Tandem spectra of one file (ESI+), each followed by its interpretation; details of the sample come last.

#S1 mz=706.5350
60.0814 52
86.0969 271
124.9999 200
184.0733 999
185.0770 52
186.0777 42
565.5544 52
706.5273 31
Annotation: phosphatidylcholine; PC 30:0; C38H76NO8P; [M+H]+. Elutes at 264 s.
Peak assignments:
60.0814 = C3H10N+
86.0969 = C5H12N+
124.9999 = C2H6O4P+
184.0733 = C5H15NO4P+
565.5544 = C37H73O3+

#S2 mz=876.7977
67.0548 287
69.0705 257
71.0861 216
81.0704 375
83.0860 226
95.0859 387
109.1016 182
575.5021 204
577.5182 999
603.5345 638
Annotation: Lipid: TG 52:2 (C55H102O6, [M+NH4]+). Elutes at 265 s.
Peak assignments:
67.0548 = C5H7+
69.0705 = C5H9+
71.0861 = C5H11+
81.0704 = C6H9+
83.0860 = C6H11+
95.0859 = C7H11+
109.1016 = C8H13+
575.5021 = C37H67O4+
577.5182 = C37H69O4+
603.5345 = C39H71O4+

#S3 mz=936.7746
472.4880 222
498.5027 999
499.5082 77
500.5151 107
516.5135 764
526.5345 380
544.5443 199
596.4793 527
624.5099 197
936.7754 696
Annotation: Not annotated. Elutes at 266 s.

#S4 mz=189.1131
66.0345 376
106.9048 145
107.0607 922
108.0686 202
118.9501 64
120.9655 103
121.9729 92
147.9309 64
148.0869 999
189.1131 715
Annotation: Composition C10H13N4+; not identified further. Elutes at 266 s.
Peak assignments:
66.0345 = C4H4N+
107.0607 = C6H7N2+
108.0686 = C6H8N2+•
148.0869 = C8H10N3+
189.1131 = C10H13N4+ precursor

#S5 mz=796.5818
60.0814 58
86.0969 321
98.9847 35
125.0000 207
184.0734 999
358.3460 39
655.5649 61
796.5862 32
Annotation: Composition C45H83NO8P+; not identified further. Class: Glycerophospholipids. Elutes at 268 s.
Peak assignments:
60.0814 = C3H10N+
86.0969 = C5H12N+
125.0000 = C2H6O4P+
184.0734 = C5H15NO4P+
655.5649 = C43H75O4+
796.5862 = C45H83NO8P+ precursor

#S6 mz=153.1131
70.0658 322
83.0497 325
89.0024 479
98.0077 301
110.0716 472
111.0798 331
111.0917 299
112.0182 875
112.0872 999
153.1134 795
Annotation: Composition C7H13N4+; not identified further. Elutes at 269 s.
Peak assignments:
70.0658 = C4H8N+
110.0716 = C5H8N3+
111.0917 = C6H11N2+
112.0872 = C5H10N3+
153.1134 = C7H13N4+ precursor

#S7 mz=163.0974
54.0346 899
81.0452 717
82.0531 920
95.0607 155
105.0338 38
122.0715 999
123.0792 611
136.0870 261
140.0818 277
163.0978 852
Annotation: Composition C8H11N4+; not identified further. Elutes at 269 s.
Peak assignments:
54.0346 = C3H4N+
81.0452 = C4H5N2+
95.0607 = C5H7N2+
122.0715 = C6H8N3+
123.0792 = C6H9N3+•
136.0870 = C7H10N3+
163.0978 = C8H11N4+ precursor

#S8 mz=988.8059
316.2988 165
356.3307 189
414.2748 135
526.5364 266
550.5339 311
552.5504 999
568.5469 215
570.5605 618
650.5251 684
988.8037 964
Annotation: Unassigned. Elutes at 271 s.

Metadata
Acquired on: Q Exactive Plus
Sample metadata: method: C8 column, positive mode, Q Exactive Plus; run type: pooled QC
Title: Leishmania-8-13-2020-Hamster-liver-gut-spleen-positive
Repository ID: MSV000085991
